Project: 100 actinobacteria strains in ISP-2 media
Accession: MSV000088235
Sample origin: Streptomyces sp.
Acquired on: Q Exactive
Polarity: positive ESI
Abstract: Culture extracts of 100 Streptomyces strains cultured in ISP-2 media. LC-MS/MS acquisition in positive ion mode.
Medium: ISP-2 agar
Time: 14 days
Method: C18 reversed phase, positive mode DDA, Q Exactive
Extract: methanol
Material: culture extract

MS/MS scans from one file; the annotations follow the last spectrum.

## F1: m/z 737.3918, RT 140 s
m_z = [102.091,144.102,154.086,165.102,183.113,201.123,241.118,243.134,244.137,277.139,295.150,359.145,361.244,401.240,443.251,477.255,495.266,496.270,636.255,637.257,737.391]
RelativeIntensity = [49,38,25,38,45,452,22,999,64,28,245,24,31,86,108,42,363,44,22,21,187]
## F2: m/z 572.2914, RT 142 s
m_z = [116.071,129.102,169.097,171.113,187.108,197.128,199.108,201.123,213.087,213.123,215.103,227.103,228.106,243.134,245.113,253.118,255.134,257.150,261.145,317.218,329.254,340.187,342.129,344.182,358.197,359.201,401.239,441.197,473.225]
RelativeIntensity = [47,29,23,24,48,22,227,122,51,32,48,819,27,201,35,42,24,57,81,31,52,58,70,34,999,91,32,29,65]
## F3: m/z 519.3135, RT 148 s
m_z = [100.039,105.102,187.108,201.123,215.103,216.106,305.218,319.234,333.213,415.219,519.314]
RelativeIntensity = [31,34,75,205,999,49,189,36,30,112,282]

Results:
F1 (737.3918): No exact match. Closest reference: deferoxamine, CC(=O)N(O)CCCCCNC(=O)CCC(=O)N(O)CCCCCNC(=O)CCC(=O)N(O)CCCCCN ([M+H]+ 561.3606), shifted by +176.0321 (+C6H8O6). Ion C31H57N6O14+, neutral C31H56N6O14. The formula is firmer than the structure.
Annotated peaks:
- m/z 737.391 precursor
- m/z 495.266 C20H39N4O10+
- m/z 443.251 C20H35N4O7+
- m/z 401.240 C18H33N4O6+
- m/z 361.244 C16H33N4O5+
- m/z 295.150 C11H23N2O7+
- m/z 243.134 C11H19N2O4+
- m/z 201.123 C9H17N2O3+
- m/z 183.113 C9H15N2O2+
- m/z 165.102 C9H13N2O+
- m/z 154.086 C8H12NO2+
- m/z 144.102 C7H14NO2+
- m/z 102.091 C5H12NO+
F2 (572.2914): Ion C25H42N5O10+, likely [M+H]+ of C25H41N5O10; structure open. (p = 0.96).
Annotated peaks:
- m/z 358.197 C16H28N3O6+
- m/z 342.129 C14H20N3O7+
- m/z 340.187 C16H26N3O5+
- m/z 329.254 C16H33N4O3+
- m/z 261.145 C11H21N2O5+
- m/z 257.150 C12H21N2O4+
- m/z 253.118 C12H17N2O4+
- m/z 243.134 C11H19N2O4+
- m/z 227.103 C10H15N2O4+
- m/z 215.103 C9H15N2O4+
- m/z 213.087 C9H13N2O4+
- m/z 201.123 C9H17N2O3+
- m/z 199.108 C9H15N2O3+
- m/z 187.108 C8H15N2O3+
- m/z 116.071 C5H10NO2+
F3 (519.3135): Ion C22H43N6O8+, likely [M+H]+ of C22H42N6O8; structure open. (p = 1.00).
Annotated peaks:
- m/z 519.314 precursor
- m/z 415.219 C18H31N4O7+
- m/z 305.218 C13H29N4O4+
- m/z 215.103 C9H15N2O4+
- m/z 201.123 C9H17N2O3+
- m/z 187.108 C8H15N2O3+
